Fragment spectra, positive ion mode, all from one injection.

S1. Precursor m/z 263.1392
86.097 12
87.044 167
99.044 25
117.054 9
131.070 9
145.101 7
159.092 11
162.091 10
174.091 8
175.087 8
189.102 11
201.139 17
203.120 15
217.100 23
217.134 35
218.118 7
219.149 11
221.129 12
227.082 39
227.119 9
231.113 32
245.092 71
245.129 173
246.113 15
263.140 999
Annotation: The ion is C14H19N2O3+. May be an in-source fragment. Confidence 0.99. Observed at 2.7 min.
Assigned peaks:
86.097 = C5H12N+
87.044 = C4H7O2+
99.044 = C5H7O2+
117.054 = C5H9O3+
131.070 = C6H11O3+
145.101 = C11H13+
159.092 = C10H11N2+
162.091 = C10H12NO+
174.091 = C11H12NO+ loss of C3H7NO2
175.087 = C10H11N2O+ loss of C4H8O2
189.102 = C11H13N2O+ loss of C3H6O2
201.139 = C13H17N2+ loss of CH2O3
217.134 = C13H17N2O+ loss of CH2O2
218.118 = C13H16NO2+ loss of CH3NO
219.149 = C13H19N2O+ loss of CO2
221.129 = C12H17N2O2+ loss of C2H2O
227.119 = C14H15N2O+ loss of 2 H2O
231.113 = C13H15N2O2+ loss of CH4O
245.129 = C14H17N2O2+ loss of H2O
246.113 = C14H16NO3+ loss of NH3
263.140 = precursor

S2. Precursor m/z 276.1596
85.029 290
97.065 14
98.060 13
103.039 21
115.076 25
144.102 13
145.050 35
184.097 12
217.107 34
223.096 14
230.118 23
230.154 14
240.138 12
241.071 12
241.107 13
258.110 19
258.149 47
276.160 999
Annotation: The ion is C16H22NO3+. Confidence 1.00. Observed at 2.7 min.
Assigned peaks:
85.029 = C4H5O2+
97.065 = C6H9O+
98.060 = C5H8NO+
103.039 = C4H7O3+
115.076 = C6H11O2+
144.102 = C7H14NO2+
184.097 = C9H14NO3+ loss of C7H8
230.118 = C14H16NO2+ loss of C2H6O
230.154 = C15H20NO+ loss of CH2O2
240.138 = C16H18NO+ loss of 2 H2O
258.149 = C16H20NO2+ loss of H2O
276.160 = precursor

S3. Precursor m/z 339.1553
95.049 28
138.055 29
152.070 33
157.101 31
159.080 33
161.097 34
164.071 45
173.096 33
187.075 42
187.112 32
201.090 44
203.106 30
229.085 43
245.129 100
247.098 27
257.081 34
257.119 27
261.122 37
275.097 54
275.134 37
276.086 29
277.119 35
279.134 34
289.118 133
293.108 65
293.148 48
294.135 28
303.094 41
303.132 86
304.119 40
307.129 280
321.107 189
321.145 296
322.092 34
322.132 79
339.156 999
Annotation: The ion is C16H23N2O6+. Confidence 0.94. Observed at 2.7 min.
Assigned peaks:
95.049 = C6H7O+
138.055 = C7H8NO2+
152.070 = C8H10NO2+
157.101 = C12H13+
159.080 = C11H11O+
161.097 = C11H13O+
164.071 = C9H10NO2+
173.096 = C12H13O+
187.075 = C12H11O2+
187.112 = C13H15O+
203.106 = C13H15O2+
245.129 = C14H17N2O2+ loss of C2H6O4
257.081 = C15H13O4+ loss of CH10N2O2
276.086 = C14H14NO5+ loss of C2H9NO
277.119 = C14H17N2O4+ loss of C2H6O2
279.134 = C14H19N2O4+ loss of C2H4O2
289.118 = C15H17N2O4+ loss of CH6O2
294.135 = C15H20NO5+ loss of CH3NO
307.129 = C15H19N2O5+ loss of CH4O
321.145 = C16H21N2O5+ loss of H2O
339.156 = precursor
Structure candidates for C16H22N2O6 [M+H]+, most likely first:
Pyriferine b, C=C1CCC(OC)C(=O)C1=C(O)C1(C)NC(=O)CCC(N)C(=O)O1 13%
something else 87%

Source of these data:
Source given for the study: environmental samples
Instrument: Q Exactive
Preparation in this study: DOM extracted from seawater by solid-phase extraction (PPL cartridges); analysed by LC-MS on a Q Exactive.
Setting: coral reef
Material: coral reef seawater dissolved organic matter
Method: Q Exactive LC-MS
Extract: solid-phase extraction (PPL)
Title: DOM - Curacao Coral Reef
